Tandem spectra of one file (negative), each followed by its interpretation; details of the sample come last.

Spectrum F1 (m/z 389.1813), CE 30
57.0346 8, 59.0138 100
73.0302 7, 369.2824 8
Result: Ion formula C18H29O9-; adduct and structure open. Confidence 0.96. Elutes at 11.5 min.
Peak formulas, by exact mass: 73.0302 = C3H5O2- | 59.0138 = C2H3O2- | 57.0346 = C3H5O-

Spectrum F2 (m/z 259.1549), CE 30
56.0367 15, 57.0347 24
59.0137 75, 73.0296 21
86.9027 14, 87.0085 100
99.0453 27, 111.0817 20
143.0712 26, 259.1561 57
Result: Ion formula C13H23O5-; adduct and structure open. Confidence 1.00. Elutes at 11.5 min.
Peak formulas, by exact mass: 259.1561 = C13H23O5- (precursor) | 143.0712 = C7H11O3- | 111.0817 = C7H11O- | 99.0453 = C5H7O2- | 87.0085 = C3H3O3- | 73.0296 = C3H5O2- | 59.0137 = C2H3O2- | 57.0347 = C3H5O-

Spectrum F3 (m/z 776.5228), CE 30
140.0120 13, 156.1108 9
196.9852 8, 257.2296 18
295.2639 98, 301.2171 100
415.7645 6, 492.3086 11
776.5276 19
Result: Level 3: PE 19:1_20:5 | C44H76NO8P | [M-H]-. Chain lengths come from the fragments; sn-positions and double-bond positions are open. Elutes at 11.5 min.
Peak formulas, by exact mass: 776.5276 = C44H75NO8P- (precursor) | 492.3086 = C24H47NO7P- | 301.2171 = C20H29O2- | 295.2639 = C19H35O2- | 196.9852 = C4H6O7P- | 140.0120 = C2H7NO4P-

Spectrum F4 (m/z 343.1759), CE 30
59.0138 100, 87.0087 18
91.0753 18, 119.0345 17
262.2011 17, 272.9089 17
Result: Ion formula C17H27O7-; adduct and structure open. Confidence 0.91. Elutes at 11.5 min.
Peak formulas, by exact mass: 119.0345 = C4H7O4- | 87.0087 = C3H3O3- | 59.0138 = C2H3O2-

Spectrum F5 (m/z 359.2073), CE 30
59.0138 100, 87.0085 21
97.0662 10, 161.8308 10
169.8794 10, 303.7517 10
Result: Ion formula C18H31O7-; adduct and structure open. Confidence 0.98. Elutes at 11.6 min.
Peak formulas, by exact mass: 97.0662 = C6H9O- | 87.0085 = C3H3O3- | 59.0138 = C2H3O2-

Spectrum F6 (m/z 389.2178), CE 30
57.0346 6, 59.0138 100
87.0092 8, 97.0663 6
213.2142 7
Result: Ion formula C19H33O8-; adduct and structure open. Confidence 0.92. Elutes at 11.6 min.
Peak formulas, by exact mass: 97.0663 = C6H9O- | 87.0092 = C3H3O3- | 59.0138 = C2H3O2- | 57.0346 = C3H5O-

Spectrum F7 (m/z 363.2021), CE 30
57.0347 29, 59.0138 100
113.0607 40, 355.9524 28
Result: Ion formula C17H31O8-; adduct and structure open. Confidence 0.96. Elutes at 11.6 min.
Peak formulas, by exact mass: 113.0607 = C6H9O2- | 59.0138 = C2H3O2- | 57.0347 = C3H5O-

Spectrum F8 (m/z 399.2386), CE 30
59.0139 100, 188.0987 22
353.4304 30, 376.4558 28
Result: Ion formula C21H35O7-; adduct and structure open. Confidence 0.90. Elutes at 11.6 min.
Peak formulas, by exact mass: 59.0139 = C2H3O2-

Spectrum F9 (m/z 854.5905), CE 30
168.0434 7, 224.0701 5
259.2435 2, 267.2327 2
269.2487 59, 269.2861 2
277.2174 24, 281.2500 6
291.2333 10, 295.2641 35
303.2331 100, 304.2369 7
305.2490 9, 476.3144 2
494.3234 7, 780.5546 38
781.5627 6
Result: Lipid: PC 37:4 (C45H82NO8P, [M+CH3COO]-). Sum composition; the individual chains are not resolved. Elutes at 11.6 min.
Peak formulas, by exact mass: 780.5546 = C44H79NO8P- (loss of C3H6O2) | 305.2490 = C20H33O2- | 303.2331 = C20H31O2- | 295.2641 = C19H35O2- | 291.2333 = C19H31O2- | 277.2174 = C18H29O2- | 269.2487 = C17H33O2- | 224.0701 = C7H15NO5P- | 168.0434 = C4H11NO4P-

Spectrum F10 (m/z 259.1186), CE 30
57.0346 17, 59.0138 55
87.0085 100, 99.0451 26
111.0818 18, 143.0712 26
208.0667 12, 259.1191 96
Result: Ion formula C12H19O6-; adduct and structure open. Confidence 1.00. Elutes at 11.6 min.
Peak formulas, by exact mass: 259.1191 = C12H19O6- (precursor) | 143.0712 = C7H11O3- | 111.0818 = C7H11O- | 99.0451 = C5H7O2- | 87.0085 = C3H3O3- | 59.0138 = C2H3O2- | 57.0346 = C3H5O-

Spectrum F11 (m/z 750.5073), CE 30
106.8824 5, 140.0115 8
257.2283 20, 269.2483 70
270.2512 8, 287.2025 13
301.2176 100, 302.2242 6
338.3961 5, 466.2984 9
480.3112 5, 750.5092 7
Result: Head-group and chain ions give phosphatidylethanolamine: PE 17:0_20:5, C42H74NO8P, [M-H]-. Chain lengths come from the fragments; sn-positions and double-bond positions are open. Elutes at 11.6 min.
Peak formulas, by exact mass: 750.5092 = C42H73NO8P- (precursor) | 301.2176 = C20H29O2- | 287.2025 = C19H27O2- | 269.2483 = C17H33O2- | 257.2283 = C19H29- | 140.0115 = C2H7NO4P-

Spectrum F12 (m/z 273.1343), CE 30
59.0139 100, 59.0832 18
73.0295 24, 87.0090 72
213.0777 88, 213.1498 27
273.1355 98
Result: Ion formula C13H21O6-; adduct and structure open. Confidence 0.99. Elutes at 11.6 min.
Peak formulas, by exact mass: 273.1355 = C13H21O6- (precursor) | 213.0777 = C10H13O5- (loss of C3H8O) | 87.0090 = C3H3O3- | 73.0295 = C3H5O2- | 59.0139 = C2H3O2-

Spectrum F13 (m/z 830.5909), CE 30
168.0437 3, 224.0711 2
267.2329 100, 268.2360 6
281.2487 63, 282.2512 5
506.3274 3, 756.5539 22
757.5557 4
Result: PC 17:1_18:1, C43H82NO8P, [M+CH3COO]-; phosphatidylcholine by its class-specific fragments. Double-bond positions are not determined. Elutes at 11.6 min.
Peak formulas, by exact mass: 756.5539 = C42H79NO8P- (loss of C3H6O2) | 281.2487 = C18H33O2- | 267.2329 = C17H31O2-

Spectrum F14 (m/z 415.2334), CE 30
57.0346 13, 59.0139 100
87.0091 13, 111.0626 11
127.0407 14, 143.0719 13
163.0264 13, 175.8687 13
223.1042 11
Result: Ion formula C21H35O8-; adduct and structure open. Confidence 0.98. Elutes at 11.6 min.
Peak formulas, by exact mass: 143.0719 = C7H11O3- | 127.0407 = C6H7O3- | 87.0091 = C3H3O3- | 59.0139 = C2H3O2- | 57.0346 = C3H5O-

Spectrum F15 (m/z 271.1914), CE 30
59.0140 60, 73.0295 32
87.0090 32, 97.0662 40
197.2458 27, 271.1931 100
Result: Ion formula C15H27O4-; adduct and structure open. Confidence 0.94. Elutes at 11.6 min.
Peak formulas, by exact mass: 271.1931 = C15H27O4- (precursor) | 97.0662 = C6H9O- | 87.0090 = C3H3O3- | 73.0295 = C3H5O2- | 59.0140 = C2H3O2-

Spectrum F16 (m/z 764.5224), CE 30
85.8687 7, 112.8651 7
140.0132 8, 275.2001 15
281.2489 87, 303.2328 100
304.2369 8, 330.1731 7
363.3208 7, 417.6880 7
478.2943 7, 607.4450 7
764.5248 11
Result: Fragments are those of a phosphatidylethanolamine. Mass fits PE 18:1_20:4, C43H76NO8P, as [M-H]-. Double-bond positions are not determined. Elutes at 11.6 min.
Peak formulas, by exact mass: 764.5248 = C43H75NO8P- (precursor) | 478.2943 = C23H45NO7P- | 303.2328 = C20H31O2- | 281.2489 = C18H33O2-

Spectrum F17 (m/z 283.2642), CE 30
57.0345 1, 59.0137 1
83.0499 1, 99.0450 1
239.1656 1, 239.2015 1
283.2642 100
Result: Ion formula C18H35O2-; adduct and structure open. Class: Fatty Acyls. May be an in-source fragment. Confidence 1.00. Elutes at 11.6 min.
Peak formulas, by exact mass: 283.2642 = C18H35O2- (precursor) | 239.2015 = C15H27O2- (loss of C3H8) | 99.0450 = C5H7O2- | 83.0499 = C5H7O- | 59.0137 = C2H3O2- | 57.0345 = C3H5O-

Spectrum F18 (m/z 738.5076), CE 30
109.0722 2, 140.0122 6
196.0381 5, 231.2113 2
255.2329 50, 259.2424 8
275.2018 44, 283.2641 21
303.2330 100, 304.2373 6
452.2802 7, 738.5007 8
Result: Level 3: PE 36:4 | C41H74NO8P | [M-H]-. Sum composition; the individual chains are not resolved. Elutes at 11.6 min.
Peak formulas, by exact mass: 738.5007 = C41H73NO8P- (precursor) | 303.2330 = C20H31O2- | 283.2641 = C18H35O2- | 275.2018 = C18H27O2- | 259.2424 = C19H31- | 255.2329 = C16H31O2- | 196.0381 = C5H11NO5P- | 140.0122 = C2H7NO4P-

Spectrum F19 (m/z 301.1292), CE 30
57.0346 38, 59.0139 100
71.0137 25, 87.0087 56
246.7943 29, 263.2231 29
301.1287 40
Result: Ion formula C14H21O7-; adduct and structure open. Confidence 0.98. Elutes at 11.6 min.
Peak formulas, by exact mass: 301.1287 = C14H21O7- (precursor) | 87.0087 = C3H3O3- | 71.0137 = C3H3O2- | 59.0139 = C2H3O2- | 57.0346 = C3H5O-

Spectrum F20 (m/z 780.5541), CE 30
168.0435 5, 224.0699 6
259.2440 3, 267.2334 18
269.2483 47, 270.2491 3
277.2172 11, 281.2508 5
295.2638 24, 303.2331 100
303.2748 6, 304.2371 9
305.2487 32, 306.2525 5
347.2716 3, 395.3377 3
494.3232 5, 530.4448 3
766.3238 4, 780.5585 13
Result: C44H79NO8P-; most likely C44H80NO8P as [M-H]-. No structure assigned. Class: Glycerophospholipids. Confidence 0.95. Elutes at 11.6 min.
Peak formulas, by exact mass: 780.5585 = C44H79NO8P- (precursor) | 305.2487 = C20H33O2- | 303.2331 = C20H31O2- | 295.2638 = C19H35O2- | 277.2172 = C18H29O2- | 269.2483 = C17H33O2- | 267.2334 = C17H31O2- | 224.0699 = C7H15NO5P- | 168.0435 = C4H11NO4P-

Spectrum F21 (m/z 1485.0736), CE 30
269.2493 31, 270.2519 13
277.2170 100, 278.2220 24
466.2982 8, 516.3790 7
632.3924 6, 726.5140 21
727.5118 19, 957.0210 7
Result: Unknown. Elutes at 11.6 min.

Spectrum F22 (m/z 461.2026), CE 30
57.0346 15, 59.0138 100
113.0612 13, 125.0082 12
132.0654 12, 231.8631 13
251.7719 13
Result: Ion formula C21H33O11-; adduct and structure open. Confidence 0.92. Elutes at 11.6 min.
Peak formulas, by exact mass: 125.0082 = C2H5O6- | 113.0612 = C6H9O2- | 59.0138 = C2H3O2- | 57.0346 = C3H5O-

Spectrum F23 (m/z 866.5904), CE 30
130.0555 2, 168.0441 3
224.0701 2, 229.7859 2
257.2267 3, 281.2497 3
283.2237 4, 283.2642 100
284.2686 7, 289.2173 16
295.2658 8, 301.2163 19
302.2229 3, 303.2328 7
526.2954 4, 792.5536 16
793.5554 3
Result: PC 38:5, C46H82NO8P, [M+CH3COO]-; phosphatidylcholine by its class-specific fragments. Sum composition; the individual chains are not resolved. Elutes at 11.6 min.
Peak formulas, by exact mass: 792.5536 = C45H79NO8P- (loss of C3H6O2) | 303.2328 = C20H31O2- | 301.2163 = C20H29O2- | 289.2173 = C19H29O2- | 283.2642 = C18H35O2-

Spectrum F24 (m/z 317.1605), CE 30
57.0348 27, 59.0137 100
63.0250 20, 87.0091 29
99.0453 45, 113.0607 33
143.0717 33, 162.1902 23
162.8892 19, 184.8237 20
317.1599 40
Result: Ion formula C15H25O7-; adduct and structure open. Confidence 0.92. Elutes at 11.6 min.
Peak formulas, by exact mass: 317.1599 = C15H25O7- (precursor) | 143.0717 = C7H11O3- | 113.0607 = C6H9O2- | 99.0453 = C5H7O2- | 87.0091 = C3H3O3- | 59.0137 = C2H3O2- | 57.0348 = C3H5O-

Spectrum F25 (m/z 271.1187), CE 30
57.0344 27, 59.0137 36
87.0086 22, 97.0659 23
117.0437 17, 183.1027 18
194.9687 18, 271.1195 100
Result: Ion formula C13H19O6-; adduct and structure open. Confidence 0.98. Elutes at 11.6 min.
Peak formulas, by exact mass: 271.1195 = C13H19O6- (precursor) | 183.1027 = C10H15O3- (loss of C3H4O3) | 97.0659 = C6H9O- | 87.0086 = C3H3O3- | 59.0137 = C2H3O2- | 57.0344 = C3H5O-

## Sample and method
Organism or sample type: Caenorhabditis elegans
MS platform: Thermo Orbitrap ID-X Tribrid
Material: whole worms (day 1 adults)
Medium: NGM plates with OP50, 51 mM NaCl
Method: negative mode lipidomics, C18
Genotype: wild type
Time: day 1 adult
Run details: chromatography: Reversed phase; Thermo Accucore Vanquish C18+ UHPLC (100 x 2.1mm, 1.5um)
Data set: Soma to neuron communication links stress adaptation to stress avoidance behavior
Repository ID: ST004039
